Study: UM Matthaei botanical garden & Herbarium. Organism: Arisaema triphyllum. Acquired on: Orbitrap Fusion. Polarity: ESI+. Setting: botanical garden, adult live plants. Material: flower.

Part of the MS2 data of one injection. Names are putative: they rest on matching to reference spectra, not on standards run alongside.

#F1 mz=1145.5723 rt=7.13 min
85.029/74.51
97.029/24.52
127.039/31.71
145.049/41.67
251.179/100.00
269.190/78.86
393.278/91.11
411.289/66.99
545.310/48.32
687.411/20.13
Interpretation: The ion is C56H89O24+. Confidence 0.97.
Peak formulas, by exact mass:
  85.029 C4H5O2+
  97.029 C5H5O2+
  393.278 C27H37O2+
  411.289 C27H39O3+
  687.411 C39H59O10+

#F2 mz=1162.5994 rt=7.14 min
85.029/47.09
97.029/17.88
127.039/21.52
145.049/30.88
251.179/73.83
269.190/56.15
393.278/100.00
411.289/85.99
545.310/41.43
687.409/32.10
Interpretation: The ion is C56H92NO24+. Confidence 0.99.
Peak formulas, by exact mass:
  85.029 C4H5O2+
  97.029 C5H5O2+
  393.278 C27H37O2+
  411.289 C27H39O3+
  687.409 C39H59O10+

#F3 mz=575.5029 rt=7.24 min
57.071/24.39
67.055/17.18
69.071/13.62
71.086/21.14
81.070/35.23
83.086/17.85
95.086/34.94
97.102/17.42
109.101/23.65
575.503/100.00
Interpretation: C37H67O4+; most likely C37H68O5 as [M+H-H2O]+. No structure assigned. Confidence 0.95.
Peak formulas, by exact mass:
  57.071 C4H9+
  67.055 C5H7+
  69.071 C5H9+
  71.086 C5H11+
  81.070 C6H9+
  83.086 C6H11+
  95.086 C7H11+
  97.102 C7H13+
  109.101 C8H13+
  575.503 C37H67O4+ precursor

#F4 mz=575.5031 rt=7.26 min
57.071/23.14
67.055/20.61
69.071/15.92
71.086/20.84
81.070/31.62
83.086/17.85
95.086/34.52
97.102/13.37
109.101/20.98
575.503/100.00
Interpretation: C37H67O4+; most likely C37H68O5 as [M+H-H2O]+. No structure assigned. Confidence 0.95.
Peak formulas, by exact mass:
  57.071 C4H9+
  67.055 C5H7+
  69.071 C5H9+
  71.086 C5H11+
  81.070 C6H9+
  83.086 C6H11+
  95.086 C7H11+
  97.102 C7H13+
  109.101 C8H13+
  575.503 C37H67O4+ precursor

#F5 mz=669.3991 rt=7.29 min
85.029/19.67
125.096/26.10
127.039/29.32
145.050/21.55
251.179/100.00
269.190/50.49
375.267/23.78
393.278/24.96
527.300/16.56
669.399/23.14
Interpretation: Formula C39H56O9 ([M+H]+), rings plus double bonds: 12. No structure assigned.
Peak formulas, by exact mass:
  85.029 C4H5O2+
  125.096 C8H13O+
  375.267 C27H35O+
  393.278 C27H37O2+
  527.300 C31H43O7+ loss of C8H14O2
  669.399 C39H57O9+ precursor

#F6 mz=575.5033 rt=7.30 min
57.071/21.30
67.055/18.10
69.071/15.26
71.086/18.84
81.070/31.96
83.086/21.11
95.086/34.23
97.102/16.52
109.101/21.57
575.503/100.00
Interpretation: C37H67O4+; most likely C37H68O5 as [M+H-H2O]+. No structure assigned. Confidence 0.95.
Peak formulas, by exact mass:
  57.071 C4H9+
  67.055 C5H7+
  69.071 C5H9+
  71.086 C5H11+
  81.070 C6H9+
  83.086 C6H11+
  95.086 C7H11+
  97.102 C7H13+
  109.101 C8H13+
  575.503 C37H67O4+ precursor

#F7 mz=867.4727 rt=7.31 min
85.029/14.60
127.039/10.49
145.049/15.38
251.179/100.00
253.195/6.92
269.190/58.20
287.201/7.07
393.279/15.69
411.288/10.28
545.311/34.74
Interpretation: The ion is C45H71O16+. Confidence 0.95.
Peak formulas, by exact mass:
  85.029 C4H5O2+
  253.195 C19H25+
  393.279 C27H37O2+
  411.288 C27H39O3+
  545.311 C31H45O8+

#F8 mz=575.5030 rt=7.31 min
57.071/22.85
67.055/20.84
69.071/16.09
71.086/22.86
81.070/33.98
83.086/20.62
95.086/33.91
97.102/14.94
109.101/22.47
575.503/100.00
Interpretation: C37H67O4+; most likely C37H68O5 as [M+H-H2O]+. No structure assigned. Likely class: Glycerolipids. Confidence 0.95.
Peak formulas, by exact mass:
  57.071 C4H9+
  67.055 C5H7+
  69.071 C5H9+
  71.086 C5H11+
  81.070 C6H9+
  83.086 C6H11+
  95.086 C7H11+
  97.102 C7H13+
  109.101 C8H13+
  575.503 C37H67O4+ precursor

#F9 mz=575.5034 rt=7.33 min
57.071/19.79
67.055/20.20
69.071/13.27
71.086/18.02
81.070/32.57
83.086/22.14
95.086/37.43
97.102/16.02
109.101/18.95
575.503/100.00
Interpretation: C37H67O4+; most likely C37H68O5 as [M+H-H2O]+. No structure assigned. Confidence 0.95.
Peak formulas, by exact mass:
  57.071 C4H9+
  67.055 C5H7+
  69.071 C5H9+
  71.086 C5H11+
  81.070 C6H9+
  83.086 C6H11+
  95.086 C7H11+
  97.102 C7H13+
  109.101 C8H13+
  575.503 C37H67O4+ precursor

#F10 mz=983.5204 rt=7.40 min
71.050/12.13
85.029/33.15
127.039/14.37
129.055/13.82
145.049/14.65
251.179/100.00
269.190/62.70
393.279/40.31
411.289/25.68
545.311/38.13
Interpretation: The ion is C50H79O19+. Confidence 0.98.
Peak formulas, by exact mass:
  71.050 C4H7O+
  85.029 C4H5O2+
  393.279 C27H37O2+
  411.289 C27H39O3+
  545.311 C31H45O8+

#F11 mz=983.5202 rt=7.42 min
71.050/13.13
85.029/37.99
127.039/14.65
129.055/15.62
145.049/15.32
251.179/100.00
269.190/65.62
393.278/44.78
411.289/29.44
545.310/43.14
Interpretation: The ion is C50H79O19+. Confidence 0.98.
Peak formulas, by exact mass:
  71.050 C4H7O+
  85.029 C4H5O2+
  393.278 C27H37O2+
  411.289 C27H39O3+
  545.310 C31H45O8+

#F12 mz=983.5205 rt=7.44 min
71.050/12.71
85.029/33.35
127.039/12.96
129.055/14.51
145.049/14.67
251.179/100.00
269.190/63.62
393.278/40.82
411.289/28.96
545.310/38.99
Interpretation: The ion is C50H79O19+. Confidence 0.98.
Peak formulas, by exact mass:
  71.050 C4H7O+
  85.029 C4H5O2+
  393.278 C27H37O2+
  411.289 C27H39O3+
  545.310 C31H45O8+

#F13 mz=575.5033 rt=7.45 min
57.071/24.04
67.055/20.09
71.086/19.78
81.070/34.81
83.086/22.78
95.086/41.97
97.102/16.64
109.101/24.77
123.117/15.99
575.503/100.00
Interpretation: C37H67O4+; most likely C37H68O5 as [M+H-H2O]+. No structure assigned. Confidence 0.95.
Peak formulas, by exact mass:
  57.071 C4H9+
  67.055 C5H7+
  71.086 C5H11+
  81.070 C6H9+
  83.086 C6H11+
  95.086 C7H11+
  97.102 C7H13+
  109.101 C8H13+
  123.117 C9H15+
  575.503 C37H67O4+ precursor

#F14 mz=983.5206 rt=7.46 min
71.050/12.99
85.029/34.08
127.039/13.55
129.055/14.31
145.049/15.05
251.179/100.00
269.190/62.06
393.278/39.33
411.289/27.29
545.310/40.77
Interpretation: The ion is C50H79O19+. Confidence 0.98.
Peak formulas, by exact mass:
  71.050 C4H7O+
  85.029 C4H5O2+
  393.278 C27H37O2+
  411.289 C27H39O3+
  545.310 C31H45O8+

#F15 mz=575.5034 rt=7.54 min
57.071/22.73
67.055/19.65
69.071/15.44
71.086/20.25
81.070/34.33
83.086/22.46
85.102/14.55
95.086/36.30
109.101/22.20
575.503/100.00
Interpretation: C37H67O4+; most likely C37H68O5 as [M+H-H2O]+. No structure assigned. Confidence 0.95.
Peak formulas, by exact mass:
  57.071 C4H9+
  67.055 C5H7+
  69.071 C5H9+
  71.086 C5H11+
  81.070 C6H9+
  83.086 C6H11+
  85.102 C6H13+
  95.086 C7H11+
  109.101 C8H13+
  575.503 C37H67O4+ precursor

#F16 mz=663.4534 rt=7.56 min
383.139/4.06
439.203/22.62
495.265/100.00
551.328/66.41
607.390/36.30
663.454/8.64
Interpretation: Putatively Tris(2,4-di-tert-butylphenyl)phosphate (C42H63O4P, [M+H]+): CC(C)(C)c1ccc(OP(=O)(Oc2ccc(C(C)(C)C)cc2C(C)(C)C)Oc2ccc(C(C)(C)C)cc2C(C)(C)C)c(C(C)(C)C)c1.
Peak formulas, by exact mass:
  439.203 C26H32O4P+
  495.265 C30H40O4P+ loss of C12H24
  551.328 C34H48O4P+ loss of C8H16
  607.390 C38H56O4P+ loss of C4H8
  663.454 C42H64O4P+ precursor

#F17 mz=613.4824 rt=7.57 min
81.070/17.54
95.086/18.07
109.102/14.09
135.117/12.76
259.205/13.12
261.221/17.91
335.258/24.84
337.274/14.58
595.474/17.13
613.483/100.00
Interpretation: C39H65O5+; most likely C39H64O5 as [M+H]+. No structure assigned. Confidence 0.98.
Peak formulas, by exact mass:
  81.070 C6H9+
  95.086 C7H11+
  109.102 C8H13+
  135.117 C10H15+
  259.205 C18H27O+
  261.221 C18H29O+
  335.258 C21H35O3+
  337.274 C21H37O3+
  613.483 C39H65O5+ precursor

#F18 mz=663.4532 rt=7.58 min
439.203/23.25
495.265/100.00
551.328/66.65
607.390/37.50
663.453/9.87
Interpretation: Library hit: Tris(2,4-di-tert-butylphenyl)phosphate; C42H63O4P; [M+H]+; c1(C(C)(C)C)cc(C(C)(C)C)ccc1OP(=O)(Oc1ccc(C(C)(C)C)cc1C(C)(C)C)Oc1ccc(C(C)(C)C)cc1C(C)(C)C.
Peak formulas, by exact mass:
  439.203 C26H32O4P+
  495.265 C30H40O4P+ loss of C12H24
  551.328 C34H48O4P+ loss of C8H16
  607.390 C38H56O4P+ loss of C4H8
  663.453 C42H64O4P+ precursor

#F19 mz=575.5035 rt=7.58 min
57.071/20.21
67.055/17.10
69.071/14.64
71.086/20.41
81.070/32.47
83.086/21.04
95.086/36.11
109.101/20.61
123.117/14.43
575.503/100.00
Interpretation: C37H67O4+; most likely C37H68O5 as [M+H-H2O]+. No structure assigned. Confidence 0.95.
Peak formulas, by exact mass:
  57.071 C4H9+
  67.055 C5H7+
  69.071 C5H9+
  71.086 C5H11+
  81.070 C6H9+
  83.086 C6H11+
  95.086 C7H11+
  109.101 C8H13+
  123.117 C9H15+
  575.503 C37H67O4+ precursor

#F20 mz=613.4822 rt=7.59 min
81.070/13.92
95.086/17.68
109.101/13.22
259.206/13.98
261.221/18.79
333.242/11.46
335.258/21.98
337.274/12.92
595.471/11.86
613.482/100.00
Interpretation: C39H65O5+; most likely C39H64O5 as [M+H]+. No structure assigned. Likely class: Glycerolipids. Confidence 0.98.
Peak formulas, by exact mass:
  81.070 C6H9+
  95.086 C7H11+
  109.101 C8H13+
  259.206 C18H27O+
  261.221 C18H29O+
  333.242 C21H33O3+
  335.258 C21H35O3+
  337.274 C21H37O3+
  595.471 C39H63O4+ loss of H2O
  613.482 C39H65O5+ precursor

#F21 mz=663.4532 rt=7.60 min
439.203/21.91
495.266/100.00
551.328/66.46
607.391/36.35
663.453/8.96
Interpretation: Tris(2,4-di-tert-butylphenyl)phosphate, C42H63O4P, [M+H]+, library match (level 2). SMILES CC(C)(C)c1ccc(OP(=O)(Oc2ccc(C(C)(C)C)cc2C(C)(C)C)Oc2ccc(C(C)(C)C)cc2C(C)(C)C)c(C(C)(C)C)c1.
Peak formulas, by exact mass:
  439.203 C26H32O4P+
  495.266 C30H40O4P+ loss of C12H24
  551.328 C34H48O4P+ loss of C8H16
  607.391 C38H56O4P+ loss of C4H8
  663.453 C42H64O4P+ precursor

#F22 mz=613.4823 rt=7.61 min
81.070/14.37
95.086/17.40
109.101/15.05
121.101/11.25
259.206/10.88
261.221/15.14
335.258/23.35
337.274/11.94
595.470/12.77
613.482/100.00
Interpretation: C39H65O5+; most likely C39H64O5 as [M+H]+. No structure assigned. Confidence 0.98.
Peak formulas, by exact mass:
  81.070 C6H9+
  95.086 C7H11+
  109.101 C8H13+
  121.101 C9H13+
  259.206 C18H27O+
  261.221 C18H29O+
  335.258 C21H35O3+
  337.274 C21H37O3+
  613.482 C39H65O5+ precursor

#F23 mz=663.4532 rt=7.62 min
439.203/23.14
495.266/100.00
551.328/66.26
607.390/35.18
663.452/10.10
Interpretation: Level 2: Tris(2,4-di-tert-butylphenyl)phosphate | C42H63O4P | [M+H]+ | CC(C)(C)c1ccc(OP(=O)(Oc2ccc(C(C)(C)C)cc2C(C)(C)C)Oc2ccc(C(C)(C)C)cc2C(C)(C)C)c(C(C)(C)C)c1.
Peak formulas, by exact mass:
  439.203 C26H32O4P+
  495.266 C30H40O4P+ loss of C12H24
  551.328 C34H48O4P+ loss of C8H16
  607.390 C38H56O4P+ loss of C4H8
  663.452 C42H64O4P+ precursor

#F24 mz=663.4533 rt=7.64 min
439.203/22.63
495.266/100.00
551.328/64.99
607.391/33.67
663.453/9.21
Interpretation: Tris(2,4-di-tert-butylphenyl)phosphate, C42H63O4P, [M+H]+, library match (level 2). SMILES CC(C)(C)c1ccc(OP(=O)(Oc2ccc(C(C)(C)C)cc2C(C)(C)C)Oc2ccc(C(C)(C)C)cc2C(C)(C)C)c(C(C)(C)C)c1.
Peak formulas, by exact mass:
  439.203 C26H32O4P+
  495.266 C30H40O4P+ loss of C12H24
  551.328 C34H48O4P+ loss of C8H16
  607.391 C38H56O4P+ loss of C4H8
  663.453 C42H64O4P+ precursor

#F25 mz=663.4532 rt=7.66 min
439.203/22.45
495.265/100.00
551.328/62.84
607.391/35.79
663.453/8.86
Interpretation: [M+H]+ of Tris(2,4-di-tert-butylphenyl)phosphate (C42H63O4P); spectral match. CC(C)(C)c1ccc(OP(=O)(Oc2ccc(C(C)(C)C)cc2C(C)(C)C)Oc2ccc(C(C)(C)C)cc2C(C)(C)C)c(C(C)(C)C)c1.
Peak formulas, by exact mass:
  439.203 C26H32O4P+
  495.265 C30H40O4P+ loss of C12H24
  551.328 C34H48O4P+ loss of C8H16
  607.391 C38H56O4P+ loss of C4H8
  663.453 C42H64O4P+ precursor

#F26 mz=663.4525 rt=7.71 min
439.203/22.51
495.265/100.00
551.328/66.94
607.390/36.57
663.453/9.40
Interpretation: Tris(2,4-di-tert-butylphenyl)phosphate, C42H63O4P, [M+H]+, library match (level 2). SMILES CC(C)(C)c1ccc(OP(=O)(Oc2ccc(C(C)(C)C)cc2C(C)(C)C)Oc2ccc(C(C)(C)C)cc2C(C)(C)C)c(C(C)(C)C)c1.
Peak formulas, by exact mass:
  439.203 C26H32O4P+
  495.265 C30H40O4P+ loss of C12H24
  551.328 C34H48O4P+ loss of C8H16
  607.390 C38H56O4P+ loss of C4H8
  663.453 C42H64O4P+ precursor

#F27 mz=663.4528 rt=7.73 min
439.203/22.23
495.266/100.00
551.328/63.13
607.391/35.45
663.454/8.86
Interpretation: Neutral formula C42H63O4P ([M+H]+); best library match Tris(2,4-di-tert-butylphenyl)phosphate, SMILES CC(C)(C)c1ccc(OP(=O)(Oc2ccc(C(C)(C)C)cc2C(C)(C)C)Oc2ccc(C(C)(C)C)cc2C(C)(C)C)c(C(C)(C)C)c1. Regioisomers cannot be ruled out by MS2.
Peak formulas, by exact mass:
  439.203 C26H32O4P+
  495.266 C30H40O4P+ loss of C12H24
  551.328 C34H48O4P+ loss of C8H16
  607.391 C38H56O4P+ loss of C4H8
  663.454 C42H64O4P+ precursor

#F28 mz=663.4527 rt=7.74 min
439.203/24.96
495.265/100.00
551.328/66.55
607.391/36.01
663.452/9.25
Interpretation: [M+H]+ of Tris(2,4-di-tert-butylphenyl)phosphate (C42H63O4P); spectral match. CC(C)(C)c1ccc(OP(=O)(Oc2ccc(C(C)(C)C)cc2C(C)(C)C)Oc2ccc(C(C)(C)C)cc2C(C)(C)C)c(C(C)(C)C)c1.
Peak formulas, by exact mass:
  439.203 C26H32O4P+
  495.265 C30H40O4P+ loss of C12H24
  551.328 C34H48O4P+ loss of C8H16
  607.391 C38H56O4P+ loss of C4H8
  663.452 C42H64O4P+ precursor

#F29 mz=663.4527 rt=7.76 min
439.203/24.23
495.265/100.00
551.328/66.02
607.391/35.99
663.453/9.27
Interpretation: Tris(2,4-di-tert-butylphenyl)phosphate, C42H63O4P, [M+H]+, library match (level 2). SMILES CC(C)(C)c1ccc(OP(=O)(Oc2ccc(C(C)(C)C)cc2C(C)(C)C)Oc2ccc(C(C)(C)C)cc2C(C)(C)C)c(C(C)(C)C)c1 No standard was run, so an isomer is possible.
Peak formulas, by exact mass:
  439.203 C26H32O4P+
  495.265 C30H40O4P+ loss of C12H24
  551.328 C34H48O4P+ loss of C8H16
  607.391 C38H56O4P+ loss of C4H8
  663.453 C42H64O4P+ precursor

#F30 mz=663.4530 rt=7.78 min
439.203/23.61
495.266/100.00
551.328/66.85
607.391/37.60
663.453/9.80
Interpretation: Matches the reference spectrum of Tris(2,4-di-tert-butylphenyl)phosphate. Formula C42H63O4P, ion [M+H]+, structure CC(C)(C)c1ccc(OP(=O)(Oc2ccc(C(C)(C)C)cc2C(C)(C)C)Oc2ccc(C(C)(C)C)cc2C(C)(C)C)c(C(C)(C)C)c1.
Peak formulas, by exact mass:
  439.203 C26H32O4P+
  495.266 C30H40O4P+ loss of C12H24
  551.328 C34H48O4P+ loss of C8H16
  607.391 C38H56O4P+ loss of C4H8
  663.453 C42H64O4P+ precursor
